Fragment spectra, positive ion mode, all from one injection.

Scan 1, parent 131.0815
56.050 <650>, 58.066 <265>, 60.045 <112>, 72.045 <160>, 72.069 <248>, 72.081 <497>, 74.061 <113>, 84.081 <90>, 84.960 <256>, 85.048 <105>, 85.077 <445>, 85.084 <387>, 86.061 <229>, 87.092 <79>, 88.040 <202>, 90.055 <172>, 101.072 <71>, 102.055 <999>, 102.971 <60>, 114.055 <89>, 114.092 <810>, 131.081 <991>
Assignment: Composition C5H11N2O2+; not identified further. Retention time: 1.0 min.
Peaks: 56.050 = C3H6N+ (loss of C2H5NO2) | 58.066 = C3H8N+ (loss of C2H3NO2) | 60.045 = C2H6NO+ (loss of C3H5NO) | 72.045 = C3H6NO+ (loss of C2H5NO) | 72.081 = C4H10N+ (loss of CHNO2) | 74.061 = C3H8NO+ (loss of C2H3NO) | 85.077 = C4H9N2+ (loss of CH2O2) | 86.061 = C4H8NO+ (loss of CH3NO) | 87.092 = C4H11N2+ (loss of CO2) | 88.040 = C3H6NO2+ (loss of C2H5N) | 90.055 = C3H8NO2+ (loss of C2H3N) | 101.072 = C4H9N2O+ (loss of CH2O) | 102.055 = C4H8NO2+ (loss of CH3N) | 114.055 = C5H8NO2+ (loss of NH3) | 131.081 = C5H11N2O2+ precursor

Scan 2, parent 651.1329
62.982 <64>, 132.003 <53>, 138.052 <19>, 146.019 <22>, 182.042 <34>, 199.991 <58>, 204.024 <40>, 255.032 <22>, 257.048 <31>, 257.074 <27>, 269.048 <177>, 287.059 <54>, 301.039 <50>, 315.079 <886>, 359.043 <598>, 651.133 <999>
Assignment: Unknown. Retention time: 1.1 min.

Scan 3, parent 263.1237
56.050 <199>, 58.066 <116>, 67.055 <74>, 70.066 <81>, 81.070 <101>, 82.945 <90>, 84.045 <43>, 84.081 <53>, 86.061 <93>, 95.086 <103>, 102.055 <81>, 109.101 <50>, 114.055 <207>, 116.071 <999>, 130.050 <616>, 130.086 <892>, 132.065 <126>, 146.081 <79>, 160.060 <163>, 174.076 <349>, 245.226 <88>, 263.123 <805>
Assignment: Composition C10H19N2O6+; not identified further. Class: Carboxylic acids and derivatives. Retention time: 1.1 min.
Peaks: 56.050 = C3H6N+ | 58.066 = C3H8N+ | 67.055 = C5H7+ | 70.066 = C4H8N+ | 81.070 = C6H9+ | 84.045 = C4H6NO+ | 84.081 = C5H10N+ | 86.061 = C4H8NO+ | 95.086 = C7H11+ | 102.055 = C4H8NO2+ | 109.101 = C8H13+ | 114.055 = C5H8NO2+ | 116.071 = C5H10NO2+ | 130.050 = C5H8NO3+ | 130.086 = C6H12NO2+ | 132.065 = C5H10NO3+ | 146.081 = C6H12NO3+ | 160.060 = C6H10NO4+ | 174.076 = C7H12NO4+ (loss of C3H7NO2) | 263.123 = C10H19N2O6+ precursor

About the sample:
Source: Homo sapiens
Study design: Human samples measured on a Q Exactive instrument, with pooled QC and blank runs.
Run details: method: Q Exactive
Dataset: data grenoble-08-06-2020-blabla
